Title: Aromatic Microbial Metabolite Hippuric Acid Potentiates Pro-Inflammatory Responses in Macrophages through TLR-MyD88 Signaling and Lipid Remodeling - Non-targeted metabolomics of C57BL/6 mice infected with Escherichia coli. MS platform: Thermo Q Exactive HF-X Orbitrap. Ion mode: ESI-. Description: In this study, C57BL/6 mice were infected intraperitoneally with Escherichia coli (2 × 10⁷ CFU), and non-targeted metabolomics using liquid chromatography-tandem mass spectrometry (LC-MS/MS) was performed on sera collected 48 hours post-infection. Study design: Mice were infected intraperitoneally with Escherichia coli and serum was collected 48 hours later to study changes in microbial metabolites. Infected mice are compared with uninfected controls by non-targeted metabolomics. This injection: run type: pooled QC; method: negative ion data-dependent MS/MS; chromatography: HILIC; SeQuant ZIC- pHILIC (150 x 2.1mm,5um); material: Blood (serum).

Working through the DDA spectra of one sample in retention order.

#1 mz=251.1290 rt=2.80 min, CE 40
{57.0343, 1}, {68.9981, 1}, {81.0708, 1}, {95.0502, 2} C6H7O-, {96.0217, 1}, {97.0658, 1}, {99.0816, 4} C6H11O-, {107.0501, 1}, {109.0658, 7} C7H9O-, {111.0814, 2} C7H11O-, {121.0663, 2} C8H9O-, {125.0607, 31} C7H9O2-, {127.0765, 2} C7H11O2-, {139.0764, 17} C8H11O2-, {155.0719, 1}, {167.0717, 2} C9H11O3-, {181.1230, 1}, {183.0664, 11} C9H11O4-, {226.9407, 1}, {251.1291, 100} precursor
-> Composition C14H19O4-; not identified further.

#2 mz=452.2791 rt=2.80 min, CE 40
{78.9590, 20} O3P-, {140.0114, 5} C2H7NO4P-, {152.9954, 4}, {196.0379, 9} C5H11NO5P-, {255.2016, 3}, {255.2332, 100} C16H31O2-, {255.2645, 3}, {452.2791, 25} precursor
-> Lipid: LPE 16:0 (C21H44NO7P, [M-H]-). The spectrum gives chain length, not branching or attachment site.

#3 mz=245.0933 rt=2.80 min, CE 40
{58.0296, 21} C2H4NO-, {70.0299, 11} C3H4NO-, {72.0092, 3} C2H2NO2-, {72.0455, 7} C3H6NO-, {74.0248, 84} C2H4NO2- glycinate, {78.9592, 6}, {96.9697, 5}, {98.0248, 20} C4H4NO2-, {116.0356, 21} C4H6NO3-, {116.0504, 28} C8H6N-, {130.0660, 4} C9H8N-, {142.0661, 7} C10H8N-, {159.0932, 7} C10H11N2-, {183.0927, 2} C12H11N2-, {186.0564, 2} C11H8NO2-, {201.1037, 8} C12H13N2O-, {203.0828, 82} C11H11N2O2-, {226.9969, 4}, {245.0934, 100} precursor
-> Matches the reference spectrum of N-Acetyltryptophan. Formula C13H14N2O3, ion [M-H]-, structure C(=O)(O)C(Cc1c[nH]c2ccccc12)NC(C)=O. A positional isomer or stereoisomer could give the same spectrum.

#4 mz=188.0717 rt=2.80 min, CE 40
{58.0297, 10} C2H4NO-, {59.0137, 100} C2H3O2-, {74.0247, 19} C2H4NO2-, {79.9575, 2}, {102.0561, 2}, {108.0538, 3}, {116.0366, 7}, {116.0506, 49} C8H6N-, {142.0663, 15} C10H8N-, {144.0455, 77} C9H6NO-, {144.0816, 15} C10H10N-, {144.1016, 3}, {146.0824, 5}, {170.0828, 6}, {188.0722, 65} precursor
-> Composition C11H10NO2-; not identified further.

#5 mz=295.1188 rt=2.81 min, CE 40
{99.0816, 3}, {105.0707, 2}, {109.0658, 4}, {113.0610, 2}, {125.0607, 24} C7H9O2-, {139.0765, 15} C8H11O2-, {167.0716, 13} C9H11O3-, {183.0661, 9} C9H11O4-, {251.1292, 100} C14H19O4-
-> Likely formula C15H20O6 ([M-H]-, ion C15H19O6-).
Structure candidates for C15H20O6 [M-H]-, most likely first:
  4,6-dihydroxy-3,5-di(pentanoyl)pyran-2-one, CCCCC(=O)c1c(O)oc(=O)c(C(=O)CCCC)c1O: 0.08
  4,6-dihydroxy-3,5-bis(3-methylbutanoyl)pyran-2-one, CC(C)CC(=O)c1c(O)oc(=O)c(C(=O)CC(C)C)c1O: 0.07
  something else: 0.85

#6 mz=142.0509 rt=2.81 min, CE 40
{74.0245, 35} C2H4NO2-, {82.0299, 83} C4H4NO-, {98.0609, 100} C5H8NO-, {130.0816, 31}, {142.0509, 89} precursor
-> Composition C6H8NO3-; not identified further.

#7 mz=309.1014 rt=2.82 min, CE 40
{71.0140, 3}, {80.9652, 100} HO3S-, {87.0089, 2}, {90.9859, 10} C2H3O2S-, {96.9602, 2}, {178.9660, 5} C4H3O6S-, {265.1125, 7} C11H21O5S-, {265.1815, 3}, {309.1019, 26} precursor
-> Likely formula C12H22O7S ([M-H]-, ion C12H21O7S-).

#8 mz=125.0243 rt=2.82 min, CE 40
{52.9946, 43}, {81.0348, 100} C5H5O-, {110.9048, 43}
-> Likely formula C6H6O3 ([M-H]-, ion C6H5O3-).
Structure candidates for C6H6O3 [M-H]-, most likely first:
  4-Hydroxy-6-methyl-2-pyrone, Cc1cc(O)cc(=O)o1: 0.16
  something else: 0.84
